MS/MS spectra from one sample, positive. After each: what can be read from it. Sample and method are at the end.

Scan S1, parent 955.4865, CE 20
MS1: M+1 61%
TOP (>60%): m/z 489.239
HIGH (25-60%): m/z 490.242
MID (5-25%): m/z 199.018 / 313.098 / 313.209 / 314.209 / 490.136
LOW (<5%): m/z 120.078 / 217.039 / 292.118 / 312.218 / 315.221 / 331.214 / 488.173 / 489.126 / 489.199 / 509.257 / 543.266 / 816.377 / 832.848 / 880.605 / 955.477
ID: The ion is C50H76NaO16+. Likely class: Steroids and steroid derivatives. RT = 645 s.
Peak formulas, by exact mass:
313.209 C19H30NaO2+

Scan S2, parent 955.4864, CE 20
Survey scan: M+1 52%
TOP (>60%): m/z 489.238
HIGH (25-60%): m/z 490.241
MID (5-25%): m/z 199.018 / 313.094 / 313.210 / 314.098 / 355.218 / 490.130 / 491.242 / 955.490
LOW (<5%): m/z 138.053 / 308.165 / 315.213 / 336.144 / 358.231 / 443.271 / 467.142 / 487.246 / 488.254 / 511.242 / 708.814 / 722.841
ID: The ion is C50H76NaO16+. Likely class: Steroids and steroid derivatives. RT = 646 s.
Peak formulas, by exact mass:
313.210 C19H30NaO2+
955.490 C50H76NaO16+ precursor

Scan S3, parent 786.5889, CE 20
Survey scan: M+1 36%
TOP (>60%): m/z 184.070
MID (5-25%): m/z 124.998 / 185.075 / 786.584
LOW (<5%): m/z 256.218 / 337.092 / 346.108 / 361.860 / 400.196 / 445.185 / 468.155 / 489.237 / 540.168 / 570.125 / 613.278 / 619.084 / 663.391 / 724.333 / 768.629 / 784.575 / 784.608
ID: The ion is C44H85NO8P+. Likely class: Glycerophospholipids. RT = 646 s.
Peak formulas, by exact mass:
124.998 C2H6O4P+

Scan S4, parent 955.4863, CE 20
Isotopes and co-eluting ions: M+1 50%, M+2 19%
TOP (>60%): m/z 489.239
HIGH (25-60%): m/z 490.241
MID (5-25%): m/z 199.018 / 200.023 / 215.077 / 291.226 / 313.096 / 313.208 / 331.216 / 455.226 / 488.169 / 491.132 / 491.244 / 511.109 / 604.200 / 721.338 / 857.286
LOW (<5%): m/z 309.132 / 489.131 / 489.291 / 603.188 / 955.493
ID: The ion is C50H76NaO16+. RT = 648 s.
Peak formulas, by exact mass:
215.077 C6H15O8+
291.226 C17H32NaO2+
955.493 C50H76NaO16+ precursor

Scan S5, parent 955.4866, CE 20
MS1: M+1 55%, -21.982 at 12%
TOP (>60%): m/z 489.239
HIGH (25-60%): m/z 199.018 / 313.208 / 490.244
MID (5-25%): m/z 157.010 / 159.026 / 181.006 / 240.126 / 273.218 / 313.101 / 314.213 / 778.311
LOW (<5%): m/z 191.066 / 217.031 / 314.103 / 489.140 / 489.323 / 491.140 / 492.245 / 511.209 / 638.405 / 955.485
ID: The ion is C50H76NaO16+. Likely class: Steroids and steroid derivatives. RT = 648 s.
Peak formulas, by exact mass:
157.010 C4H6NaO5+
159.026 C4H8NaO5+
191.066 C9H12NaO3+
313.208 C19H30NaO2+
489.323 C29H45O6+

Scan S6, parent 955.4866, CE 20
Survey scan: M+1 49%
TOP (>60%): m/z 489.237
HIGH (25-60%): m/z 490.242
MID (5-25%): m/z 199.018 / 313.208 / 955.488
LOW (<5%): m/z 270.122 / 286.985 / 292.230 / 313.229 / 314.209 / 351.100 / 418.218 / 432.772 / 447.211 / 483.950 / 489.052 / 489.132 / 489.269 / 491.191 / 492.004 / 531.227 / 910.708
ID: The ion is C50H76NaO16+. Likely class: Steroids and steroid derivatives. RT = 648 s

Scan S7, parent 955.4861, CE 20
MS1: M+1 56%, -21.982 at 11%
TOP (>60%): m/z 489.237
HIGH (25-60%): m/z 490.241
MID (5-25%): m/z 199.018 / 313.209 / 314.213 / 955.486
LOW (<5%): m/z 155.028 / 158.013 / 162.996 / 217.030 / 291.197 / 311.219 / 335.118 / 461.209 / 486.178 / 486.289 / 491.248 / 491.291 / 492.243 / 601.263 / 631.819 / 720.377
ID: The ion is C50H76NaO16+. RT = 650 s.
Peak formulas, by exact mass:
313.209 C19H30NaO2+

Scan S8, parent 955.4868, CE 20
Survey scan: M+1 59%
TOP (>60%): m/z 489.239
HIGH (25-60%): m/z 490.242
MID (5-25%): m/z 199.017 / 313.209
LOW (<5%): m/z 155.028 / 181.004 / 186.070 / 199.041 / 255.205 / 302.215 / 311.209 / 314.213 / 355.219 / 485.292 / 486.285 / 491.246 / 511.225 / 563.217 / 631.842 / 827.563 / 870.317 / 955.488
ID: The ion is C50H76NaO16+. RT = 650 s.
Peak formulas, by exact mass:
313.209 C19H30NaO2+
955.488 C50H76NaO16+ precursor

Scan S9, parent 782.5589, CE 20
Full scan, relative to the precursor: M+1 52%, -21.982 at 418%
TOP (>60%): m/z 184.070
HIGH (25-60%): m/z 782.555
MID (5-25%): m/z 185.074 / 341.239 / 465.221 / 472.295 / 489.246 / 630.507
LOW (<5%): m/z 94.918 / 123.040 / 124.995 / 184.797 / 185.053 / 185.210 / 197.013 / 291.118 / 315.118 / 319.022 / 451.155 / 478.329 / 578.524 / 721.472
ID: The ion is C42H82NNaO8P+. Likely class: Glycerophospholipids. This ion alone may not settle the call. RT = 654 s.
Peak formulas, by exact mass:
123.040 C5H8NaO2+
472.295 C21H47NO8P+
782.555 C42H82NNaO8P+ precursor

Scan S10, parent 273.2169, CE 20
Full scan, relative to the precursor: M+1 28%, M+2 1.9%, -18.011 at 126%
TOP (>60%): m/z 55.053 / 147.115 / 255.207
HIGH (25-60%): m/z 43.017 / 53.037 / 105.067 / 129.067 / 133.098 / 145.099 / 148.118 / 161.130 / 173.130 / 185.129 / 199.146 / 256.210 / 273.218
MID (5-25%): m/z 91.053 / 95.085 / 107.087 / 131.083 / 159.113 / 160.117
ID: The ion is C19H29O+. Possibly formed in the source. RT = 655 s.
Peak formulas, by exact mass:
43.017 C2H3O+
53.037 C4H5+
55.053 C4H7+
91.053 C7H7+
95.085 C7H11+
129.067 C10H9+
131.083 C10H11+
145.099 C11H13+
147.115 C11H15+
161.130 C12H17+
173.130 C13H17+
185.129 C14H17+
199.146 C15H19+
255.207 C19H27+
273.218 C19H29O+ precursor

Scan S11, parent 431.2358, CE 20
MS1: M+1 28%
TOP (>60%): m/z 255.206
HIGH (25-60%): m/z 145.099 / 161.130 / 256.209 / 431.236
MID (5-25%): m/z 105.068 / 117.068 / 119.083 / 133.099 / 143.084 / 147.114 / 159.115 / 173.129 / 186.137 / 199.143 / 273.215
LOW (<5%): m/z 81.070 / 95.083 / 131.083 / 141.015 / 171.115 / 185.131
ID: The ion is C25H35O6+. RT = 656 s.
Possible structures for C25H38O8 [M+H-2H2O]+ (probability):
Androsterone glucuronide, CC12CCC3C(CCC4CC(OC5OC(C(=O)O)C(O)C(O)C5O)CCC43C)C1CCC2=O (30%)
none of these (70%)
Peak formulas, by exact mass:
105.068 C8H9+
117.068 C9H9+
131.083 C10H11+
133.099 C10H13+
143.084 C11H11+
145.099 C11H13+
159.115 C12H15+
161.130 C12H17+
171.115 C13H15+
185.131 C14H17+
255.206 C19H27+
431.236 C25H35O6+ precursor

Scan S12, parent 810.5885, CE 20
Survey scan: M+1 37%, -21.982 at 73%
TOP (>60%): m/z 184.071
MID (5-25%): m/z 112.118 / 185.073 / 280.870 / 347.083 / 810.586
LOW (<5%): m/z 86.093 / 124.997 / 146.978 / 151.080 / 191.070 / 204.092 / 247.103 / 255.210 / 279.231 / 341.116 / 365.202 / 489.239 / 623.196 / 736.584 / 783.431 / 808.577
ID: C46H85NO8P+; most likely C46H84NO8P as [M+H]+. No structure assigned. Likely class: Glycerophospholipids. RT = 659 s.
Peak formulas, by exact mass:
184.071 C5H15NO4P+

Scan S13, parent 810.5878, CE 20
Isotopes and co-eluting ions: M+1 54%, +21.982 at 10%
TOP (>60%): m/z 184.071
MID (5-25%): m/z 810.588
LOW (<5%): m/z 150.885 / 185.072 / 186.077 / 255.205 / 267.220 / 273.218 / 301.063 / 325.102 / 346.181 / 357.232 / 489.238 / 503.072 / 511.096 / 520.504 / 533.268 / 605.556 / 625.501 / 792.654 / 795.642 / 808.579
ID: C46H85NO8P+; most likely C46H84NO8P as [M+H]+. No structure assigned. RT = 660 s.
Peak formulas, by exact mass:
184.071 C5H15NO4P+
810.588 C46H85NO8P+ precursor

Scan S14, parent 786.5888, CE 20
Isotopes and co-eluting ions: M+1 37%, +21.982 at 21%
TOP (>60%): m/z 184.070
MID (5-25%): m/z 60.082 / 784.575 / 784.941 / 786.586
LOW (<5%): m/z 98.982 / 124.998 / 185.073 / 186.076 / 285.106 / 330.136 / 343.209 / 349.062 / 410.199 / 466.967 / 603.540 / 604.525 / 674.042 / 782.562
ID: The ion is C44H85NO8P+. RT = 662 s.
Peak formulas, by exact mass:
60.082 C3H10N+

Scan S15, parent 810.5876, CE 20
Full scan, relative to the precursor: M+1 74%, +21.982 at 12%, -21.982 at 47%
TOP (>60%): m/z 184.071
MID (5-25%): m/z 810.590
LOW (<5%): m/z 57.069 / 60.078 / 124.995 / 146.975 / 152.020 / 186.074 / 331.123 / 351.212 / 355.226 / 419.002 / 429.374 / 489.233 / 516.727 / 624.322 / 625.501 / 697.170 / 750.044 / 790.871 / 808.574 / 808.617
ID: C46H85NO8P+; most likely C46H84NO8P as [M+H]+. No structure assigned. RT = 663 s.
Peak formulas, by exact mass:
184.071 C5H15NO4P+
810.590 C46H85NO8P+ precursor

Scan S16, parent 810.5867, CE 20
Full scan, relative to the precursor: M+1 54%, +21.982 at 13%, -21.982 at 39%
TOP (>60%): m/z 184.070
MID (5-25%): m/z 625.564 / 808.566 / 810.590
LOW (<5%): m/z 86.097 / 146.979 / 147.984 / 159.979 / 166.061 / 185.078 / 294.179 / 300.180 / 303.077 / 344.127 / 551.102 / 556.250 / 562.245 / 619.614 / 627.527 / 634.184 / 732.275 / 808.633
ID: The ion is C46H85NO8P+. RT = 665 s.
Peak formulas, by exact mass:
294.179 C13H29NO4P+
625.564 C39H78O3P+
810.590 C46H85NO8P+ precursor

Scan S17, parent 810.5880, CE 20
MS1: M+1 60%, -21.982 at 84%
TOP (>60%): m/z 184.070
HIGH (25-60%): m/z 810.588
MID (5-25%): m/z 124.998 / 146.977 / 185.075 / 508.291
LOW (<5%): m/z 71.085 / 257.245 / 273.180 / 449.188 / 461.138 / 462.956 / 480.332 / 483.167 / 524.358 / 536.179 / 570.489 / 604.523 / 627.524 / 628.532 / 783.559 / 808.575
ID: Lipid PC 38:4 (C46H84NO8P, [M+H]+); chains and positions are not fixed. RT = 666 s.
Peak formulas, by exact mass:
71.085 C5H11+
124.998 C2H6O4P+
184.070 C5H15NO4P+
257.245 C16H33O2+
810.588 C46H85NO8P+ precursor

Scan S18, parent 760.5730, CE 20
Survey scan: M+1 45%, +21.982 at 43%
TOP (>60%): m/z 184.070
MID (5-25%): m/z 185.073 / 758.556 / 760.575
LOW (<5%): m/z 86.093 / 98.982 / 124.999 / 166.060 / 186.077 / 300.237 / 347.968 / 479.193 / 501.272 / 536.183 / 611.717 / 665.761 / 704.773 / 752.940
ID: The ion is C42H83NO8P+. RT = 668 s

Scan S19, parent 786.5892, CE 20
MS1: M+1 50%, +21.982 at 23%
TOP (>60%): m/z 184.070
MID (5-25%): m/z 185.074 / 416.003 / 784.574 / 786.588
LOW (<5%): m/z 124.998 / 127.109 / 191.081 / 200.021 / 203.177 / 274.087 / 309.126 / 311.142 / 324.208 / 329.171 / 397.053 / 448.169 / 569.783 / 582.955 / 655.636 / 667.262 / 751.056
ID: The ion is C44H85NO8P+. RT = 675 s.
Peak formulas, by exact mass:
191.081 C8H16O3P+
786.588 C44H85NO8P+ precursor

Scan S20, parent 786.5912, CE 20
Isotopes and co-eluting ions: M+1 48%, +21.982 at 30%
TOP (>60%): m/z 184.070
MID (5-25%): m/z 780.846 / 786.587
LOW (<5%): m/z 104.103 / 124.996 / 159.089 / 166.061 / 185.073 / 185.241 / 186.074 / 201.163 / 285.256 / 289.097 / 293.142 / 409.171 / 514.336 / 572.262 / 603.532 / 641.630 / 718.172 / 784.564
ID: Lipid: PC 36:2 (C44H84NO8P, [M+H]+). RT = 676 s

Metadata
Organism: Homo sapiens
Mass spectrometer: Bruker TIMS tof MS
Study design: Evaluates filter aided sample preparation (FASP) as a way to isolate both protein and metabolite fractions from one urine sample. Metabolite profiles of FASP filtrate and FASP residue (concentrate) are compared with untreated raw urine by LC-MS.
Material: urine
Extract: untreated raw urine
This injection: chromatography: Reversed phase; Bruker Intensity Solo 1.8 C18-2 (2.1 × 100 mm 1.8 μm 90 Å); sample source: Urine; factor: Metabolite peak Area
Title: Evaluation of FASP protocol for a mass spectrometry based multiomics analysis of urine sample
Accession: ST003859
